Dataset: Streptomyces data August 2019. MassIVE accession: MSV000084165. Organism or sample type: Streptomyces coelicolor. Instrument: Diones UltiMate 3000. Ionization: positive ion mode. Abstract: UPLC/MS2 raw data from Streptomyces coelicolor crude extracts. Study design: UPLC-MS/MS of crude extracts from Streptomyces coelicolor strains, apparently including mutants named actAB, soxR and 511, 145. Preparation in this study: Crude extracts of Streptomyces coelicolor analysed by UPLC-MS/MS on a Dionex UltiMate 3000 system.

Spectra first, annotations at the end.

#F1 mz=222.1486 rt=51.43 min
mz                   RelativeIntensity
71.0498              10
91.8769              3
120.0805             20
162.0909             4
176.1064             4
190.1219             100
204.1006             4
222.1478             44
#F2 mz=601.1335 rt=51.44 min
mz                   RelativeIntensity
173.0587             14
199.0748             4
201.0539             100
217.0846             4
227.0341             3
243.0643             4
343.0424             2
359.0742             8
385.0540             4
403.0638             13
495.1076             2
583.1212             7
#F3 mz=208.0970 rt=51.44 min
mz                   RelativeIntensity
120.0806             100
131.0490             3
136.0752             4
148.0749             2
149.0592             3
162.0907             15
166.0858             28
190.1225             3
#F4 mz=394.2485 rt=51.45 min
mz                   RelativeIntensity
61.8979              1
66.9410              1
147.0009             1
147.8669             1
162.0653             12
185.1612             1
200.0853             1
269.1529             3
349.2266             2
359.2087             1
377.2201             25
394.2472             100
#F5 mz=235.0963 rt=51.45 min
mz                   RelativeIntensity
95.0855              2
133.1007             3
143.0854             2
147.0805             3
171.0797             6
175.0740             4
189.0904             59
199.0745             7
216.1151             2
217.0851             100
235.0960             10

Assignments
F1 (222.1486): Composition C13H20NO2+; not identified further.
Fragment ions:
- 71.0498: C4H7O+
- 120.0805: C8H10N+
- 162.0909: C10H12NO+
- 190.1219: C12H16NO+
- 222.1478: C13H20NO2+ precursor
F2 (601.1335): Likely formula C32H24O12 ([M+H]+, ion C32H25O12+). (p = 0.96).
Fragment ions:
- 173.0587: C11H9O2+
- 201.0539: C12H9O3+
- 217.0846: C13H13O3+
- 243.0643: C14H11O4+
- 359.0742: C18H15O8+
- 385.0540: C19H13O9+
- 403.0638: C19H15O10+
- 583.1212: C32H23O11+
F3 (208.0970): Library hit: N-acetylphenylalanine; C11H13NO3; [M+H]+; CC(=O)NC(Cc1ccccc1)C(=O)O. (Carboxylic acids and derivatives).
Fragment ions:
- 120.0806: C8H10N+ phenylalanine immonium
- 131.0490: C9H7O+
- 149.0592: C9H9O2+ from *C(Cc1ccccc1)C(=O)O
- 162.0907: C10H12NO+
- 166.0858: C9H12NO2+
F4 (394.2485): Formula only (level 4): ion C24H32N3O2+; adduct uncertain.
Fragment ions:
- 162.0653: C8H8N3O+
- 269.1529: C18H21O2+
- 349.2266: C23H29N2O+
- 359.2087: C24H27N2O+
- 377.2201: C24H29N2O2+
- 394.2472: C24H32N3O2+ precursor
F5 (235.0963): Likely formula C13H14O4 ([M+H]+, ion C13H15O4+).
Fragment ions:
- 171.0797: C12H11O+
- 189.0904: C12H13O2+
- 199.0745: C13H11O2+
- 217.0851: C13H13O3+
- 235.0960: C13H15O4+ precursor
